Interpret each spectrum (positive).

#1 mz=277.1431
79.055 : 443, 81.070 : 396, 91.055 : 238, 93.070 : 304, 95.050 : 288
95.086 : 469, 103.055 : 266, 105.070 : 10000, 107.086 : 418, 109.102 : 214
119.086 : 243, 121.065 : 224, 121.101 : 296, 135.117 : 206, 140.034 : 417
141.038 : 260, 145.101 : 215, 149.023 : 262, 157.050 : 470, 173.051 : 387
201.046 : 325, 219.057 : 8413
Not annotated. Retention time: 11.7 min.

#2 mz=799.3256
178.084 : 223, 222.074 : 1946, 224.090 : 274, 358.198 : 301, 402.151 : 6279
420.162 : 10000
Unassigned. Retention time: 11.5 min.

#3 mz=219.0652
91.055 : 280 <C7H7+>, 93.070 : 232, 95.086 : 221, 103.055 : 268 <C8H7+>, 105.070 : 495 <C8H9+>
107.049 : 219 <C7H7O+>, 107.086 : 288, 109.102 : 290, 117.070 : 227 <C9H9+>, 119.086 : 252 <C9H11+ (loss of C3O4)>
121.029 : 354 <C7H5O2+ (loss of C5H6O2)>, 121.065 : 257 <C8H9O+ (loss of C4H2O3)>, 121.101 : 413, 131.086 : 260 <C10H11+ (loss of C2O4)>, 135.080 : 672 <C9H11O+ (loss of C3O3)>
145.101 : 334, 159.117 : 275, 163.075 : 406 <C10H11O2+ (loss of C2O2)>, 167.034 : 1268 <C8H7O4+ (loss of C4H4)>, 191.070 : 2747 <C11H11O3+ (loss of CO)>
201.164 : 349, 219.065 : 10000 <C12H11O4+ precursor>
The ion is C12H11O4+. Confidence 1.00. Retention time: 11.6 min.

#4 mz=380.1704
81.034 : 925 <C5H5O+>, 81.071 : 1082 <C6H9+>, 88.040 : 9834 <C3H6NO2+>, 93.070 : 1262 <C7H9+>, 95.086 : 3147 <C7H11+>
110.097 : 1300 <C7H12N+>, 123.081 : 2421 <C8H11O+>, 138.019 : 1393 <C6H4NO3+>, 138.091 : 3967 <C8H12NO+>, 147.080 : 911 <C10H11O+>
154.086 : 939 <C8H12NO2+>, 156.102 : 2272 <C8H14NO2+>, 163.075 : 1088 <C10H11O2+>, 174.113 : 2482 <C8H16NO3+>, 181.086 : 1271 <C10H13O3+>
200.092 : 2644 <C9H14NO4+>, 202.107 : 10000 <C9H16NO4+>, 220.134 : 1067 <C13H18NO2+>, 238.144 : 1267 <C13H20NO3+>, 312.108 : 1398 <C14H18NO7+ (loss of C5H8)>
326.123 : 1484 <C15H20NO7+ (loss of C4H6)>, 364.175 : 2534
The ion is C19H26NO7+. Confidence 0.94. Retention time: 11.8 min.

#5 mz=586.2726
70.066 : 10000 <C4H8N+>, 81.034 : 555 <C5H5O+>, 84.045 : 862 <C4H6NO+>, 86.097 : 898 <C5H12N+>, 95.086 : 481 <C7H11+>
102.055 : 1565 <C4H8NO2+>, 105.070 : 779 <C8H9+>, 123.081 : 731 <C8H11O+>, 127.087 : 274, 132.102 : 324
138.019 : 303, 138.091 : 291, 155.081 : 701 <C7H11N2O2+>, 197.129 : 586 <C10H17N2O2+>, 202.108 : 283
243.135 : 511 <C11H19N2O4+>, 269.113 : 2737 <C12H17N2O5+>, 284.124 : 1678 <C12H18N3O5+>, 301.159 : 1087 <C22H21O+>, 326.135 : 1915 <C14H20N3O6+>
366.189 : 367, 455.177 : 472 <C19H27N4O9+>
Likely formula C25H39N5O11 ([M+H]+, ion C25H40N5O11+). Class: Carboxylic acids and derivatives. Confidence 0.94. Retention time: 11.7 min.

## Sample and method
Species named by the depositors: Streptomyces
Acquired on: Q Exactive
Sample: genotype: wild type; extract: methanol
Study: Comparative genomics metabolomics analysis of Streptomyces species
